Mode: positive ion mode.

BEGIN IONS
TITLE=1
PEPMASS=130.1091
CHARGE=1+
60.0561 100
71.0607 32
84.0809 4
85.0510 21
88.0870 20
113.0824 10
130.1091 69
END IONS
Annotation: Likely formula C4H11N5 ([M+H]+, ion C4H12N5+). Confidence 0.99. Observed at 15 s.
Peaks: 130.1091 C4H12N5+ (precursor); 113.0824 C4H9N4+ (NH3 lost); 88.0870 C3H10N3+ (CH2N2 lost); 71.0607 C3H7N2+ (CH5N3 lost)

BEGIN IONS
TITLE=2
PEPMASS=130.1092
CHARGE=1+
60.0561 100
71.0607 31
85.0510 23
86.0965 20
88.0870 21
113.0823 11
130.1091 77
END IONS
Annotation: Likely formula C4H11N5 ([M+H]+, ion C4H12N5+). Likely class: Organonitrogen compounds. Confidence 0.99. Observed at 25 s.
Peaks: 130.1091 C4H12N5+ (precursor); 113.0823 C4H9N4+ (NH3 lost); 88.0870 C3H10N3+ (CH2N2 lost); 71.0607 C3H7N2+ (CH5N3 lost)

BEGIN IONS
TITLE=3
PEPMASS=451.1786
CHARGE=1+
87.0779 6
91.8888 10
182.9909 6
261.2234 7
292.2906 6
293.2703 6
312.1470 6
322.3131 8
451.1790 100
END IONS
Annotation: Unknown. Observed at 31 s.

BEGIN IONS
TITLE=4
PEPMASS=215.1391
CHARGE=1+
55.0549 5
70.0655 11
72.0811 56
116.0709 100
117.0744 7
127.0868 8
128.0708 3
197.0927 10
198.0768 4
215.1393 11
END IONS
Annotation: [M+H]+, C10H18N2O3, CC(C)C(N)C(=O)N1CCCC1C(=O)O, Valylproline [level 2]. Observed at 34 s.
Peaks: 215.1393 C10H19N2O3+ (precursor); 116.0709 C5H10NO2+ (C5H9NO lost); 72.0811 C4H10N+ valine immonium; 70.0655 C4H8N+ pyrrolinium (proline/pyrrolidine immonium); 55.0549 C4H7+ (C6H12N2O3 lost)

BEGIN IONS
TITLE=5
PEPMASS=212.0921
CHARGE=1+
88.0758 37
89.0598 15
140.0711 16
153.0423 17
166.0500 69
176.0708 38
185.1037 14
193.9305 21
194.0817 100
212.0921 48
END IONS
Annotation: Likely formula C10H13NO4 ([M+H]+, ion C10H14NO4+). Likely class: Benzene and substituted derivatives. Confidence 0.96. Observed at 36 s.
Peaks: 212.0921 C10H14NO4+ (precursor); 194.0817 C10H12NO3+ (H2O lost); 176.0708 C10H10NO2+ (2 H2O lost); 166.0500 C8H8NO3+ (C2H6O lost); 153.0423 C7H7NO3+•; 140.0711 C7H10NO2+ (C3H4O2 lost); 89.0598 C4H9O2+ (C6H5NO2 lost); 88.0758 C4H10NO+ (C6H4O3 lost)
Ranked candidates for C10H13NO4 [M+H]+: 17% CC(O)CNc1cc(C(=O)O)ccc1O; 12% O=C(O)c1ccc(O)c(NCCCO)c1 (in silico); 71% none of these

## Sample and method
Organism: Homo sapiens
Mass spectrometer: Q Exactive
Preparation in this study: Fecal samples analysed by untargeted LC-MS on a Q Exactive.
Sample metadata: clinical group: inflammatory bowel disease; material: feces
Title: IBD Stool Samples Metabolomics
